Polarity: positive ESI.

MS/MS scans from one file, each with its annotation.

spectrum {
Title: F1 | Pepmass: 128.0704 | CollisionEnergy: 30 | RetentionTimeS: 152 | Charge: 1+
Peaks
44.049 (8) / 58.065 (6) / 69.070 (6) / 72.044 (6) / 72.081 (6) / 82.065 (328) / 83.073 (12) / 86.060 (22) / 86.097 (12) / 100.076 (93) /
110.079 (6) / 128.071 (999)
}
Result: Ion formula C6H10NO2+; adduct and structure open. Confidence 1.00.
Assigned peaks: 82.065 = C5H8N+ (CH2O2 lost); 86.060 = C4H8NO+ (C2H2O lost); 100.076 = C5H10NO+ (CO lost); 128.071 = C6H10NO2+ precursor

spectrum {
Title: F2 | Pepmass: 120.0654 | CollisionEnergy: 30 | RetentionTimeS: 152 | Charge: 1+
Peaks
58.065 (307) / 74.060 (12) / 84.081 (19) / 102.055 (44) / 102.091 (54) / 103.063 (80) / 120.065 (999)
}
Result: C4H10NO3+; most likely C4H9NO3 as [M+H]+. No structure assigned. Confidence 0.84.
Assigned peaks: 58.065 = C3H8N+ (CH2O3 lost); 74.060 = C3H8NO+ (CH2O2 lost); 102.055 = C4H8NO2+ (H2O lost); 120.065 = C4H10NO3+ precursor
Possible structures for C4H9NO3 [M+H]+ (probability): 2-hydroxy-N,N-dimethyl-2-oxoethanamine oxide, C[N+](C)([O-])CC(=O)O (in silico): 0.11; other: 0.89

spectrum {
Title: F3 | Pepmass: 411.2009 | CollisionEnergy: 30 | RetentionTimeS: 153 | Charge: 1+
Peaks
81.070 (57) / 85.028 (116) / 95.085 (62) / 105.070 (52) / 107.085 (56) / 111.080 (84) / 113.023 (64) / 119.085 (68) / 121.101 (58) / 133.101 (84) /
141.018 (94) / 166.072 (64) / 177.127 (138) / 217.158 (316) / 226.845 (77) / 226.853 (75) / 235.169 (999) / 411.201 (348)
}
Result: C21H31O8+; most likely C21H30O8 as [M+H]+. No structure assigned. Confidence 0.80.
Assigned peaks: 81.070 = C6H9+; 85.028 = C4H5O2+; 95.085 = C7H11+; 105.070 = C8H9+; 107.085 = C8H11+; 111.080 = C7H11O+; 113.023 = C5H5O3+; 119.085 = C9H11+; 121.101 = C9H13+; 133.101 = C10H13+; 141.018 = C6H5O4+; 177.127 = C12H17O+; 217.158 = C15H21O+; 235.169 = C15H23O2+; 411.201 = C21H31O8+ precursor

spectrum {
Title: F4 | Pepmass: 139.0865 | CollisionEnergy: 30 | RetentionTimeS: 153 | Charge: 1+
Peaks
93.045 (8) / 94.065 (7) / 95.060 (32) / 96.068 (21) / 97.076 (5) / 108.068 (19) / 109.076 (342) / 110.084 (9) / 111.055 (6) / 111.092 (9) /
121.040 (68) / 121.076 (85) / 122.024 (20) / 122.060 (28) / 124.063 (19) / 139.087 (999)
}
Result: C7H11N2O+; most likely C7H10N2O as [M+H]+. No structure assigned. Confidence 0.95.
Assigned peaks: 95.060 = C5H7N2+ (C2H4O lost); 109.076 = C6H9N2+ (CH2O lost); 121.076 = C7H9N2+ (H2O lost); 122.060 = C7H8NO+ (NH3 lost); 139.087 = C7H11N2O+ precursor
Possible structures for C7H10N2O [M+H]+ (probability): 2-(3-methylpyrazin-2-yl)ethanol, Cc1nccnc1CCO: 0.15; other: 0.85

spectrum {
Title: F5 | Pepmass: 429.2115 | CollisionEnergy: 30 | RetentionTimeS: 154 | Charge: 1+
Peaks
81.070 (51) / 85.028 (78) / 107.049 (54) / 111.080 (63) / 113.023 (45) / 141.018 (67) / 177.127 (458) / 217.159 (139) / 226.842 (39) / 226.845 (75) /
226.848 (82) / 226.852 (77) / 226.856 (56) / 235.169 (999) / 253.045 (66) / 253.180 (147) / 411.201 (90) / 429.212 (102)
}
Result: C21H33O9+; most likely C21H32O9 as [M+H]+. No structure assigned. Confidence 0.94.
Assigned peaks: 81.070 = C6H9+; 85.028 = C4H5O2+; 107.049 = C7H7O+; 111.080 = C7H11O+; 113.023 = C5H5O3+; 141.018 = C6H5O4+; 177.127 = C12H17O+; 217.159 = C15H21O+; 235.169 = C15H23O2+; 253.180 = C15H25O3+; 411.201 = C21H31O8+ (H2O lost); 429.212 = C21H33O9+ precursor

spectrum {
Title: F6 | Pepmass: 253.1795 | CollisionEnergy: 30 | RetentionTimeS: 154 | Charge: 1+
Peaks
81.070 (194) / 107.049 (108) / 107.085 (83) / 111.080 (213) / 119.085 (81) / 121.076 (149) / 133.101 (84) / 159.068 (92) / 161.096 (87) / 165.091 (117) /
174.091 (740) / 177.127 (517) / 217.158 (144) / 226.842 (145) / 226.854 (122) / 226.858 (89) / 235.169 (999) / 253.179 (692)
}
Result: Ion formula C15H25O3+; adduct and structure open. Confidence 0.99.
Assigned peaks: 81.070 = C6H9+; 107.049 = C7H7O+; 107.085 = C8H11+; 111.080 = C7H11O+; 119.085 = C9H11+; 133.101 = C10H13+; 165.091 = C10H13O2+ (C5H12O lost); 177.127 = C12H17O+ (C3H8O2 lost); 217.158 = C15H21O+ (2 H2O lost); 235.169 = C15H23O2+ (H2O lost); 253.179 = C15H25O3+ precursor

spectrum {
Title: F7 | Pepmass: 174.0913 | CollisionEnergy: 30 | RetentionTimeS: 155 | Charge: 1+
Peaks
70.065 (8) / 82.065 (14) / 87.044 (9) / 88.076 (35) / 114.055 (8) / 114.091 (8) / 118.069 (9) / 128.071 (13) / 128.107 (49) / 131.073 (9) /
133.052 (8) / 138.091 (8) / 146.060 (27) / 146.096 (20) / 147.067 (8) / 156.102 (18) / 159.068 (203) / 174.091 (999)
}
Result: Ion formula C11H12NO+; adduct and structure open. May be an in-source fragment. Confidence 0.98.
Assigned peaks: 82.065 = C5H8N+ (C6H4O lost); 146.060 = C9H8NO+ (C2H4 lost); 146.096 = C10H12N+ (CO lost); 159.068 = C10H9NO+•; 174.091 = C11H12NO+ precursor

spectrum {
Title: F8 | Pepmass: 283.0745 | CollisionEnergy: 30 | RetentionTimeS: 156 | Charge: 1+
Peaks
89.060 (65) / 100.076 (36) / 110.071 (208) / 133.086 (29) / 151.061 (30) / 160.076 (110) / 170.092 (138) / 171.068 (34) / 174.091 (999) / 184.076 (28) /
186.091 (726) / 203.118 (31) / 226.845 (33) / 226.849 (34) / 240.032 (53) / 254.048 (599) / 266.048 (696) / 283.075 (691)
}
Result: Ion formula C12H15N2O4S+; adduct and structure open. Confidence 1.00.
Assigned peaks: 89.060 = C4H9O2+; 160.076 = C10H10NO+; 174.091 = C11H12NO+; 186.091 = C12H12NO+ (H3NO3S lost); 240.032 = C10H10NO4S+ (C2H5N lost); 254.048 = C11H12NO4S+ (CH3N lost); 266.048 = C12H12NO4S+ (NH3 lost); 283.075 = C12H15N2O4S+ precursor
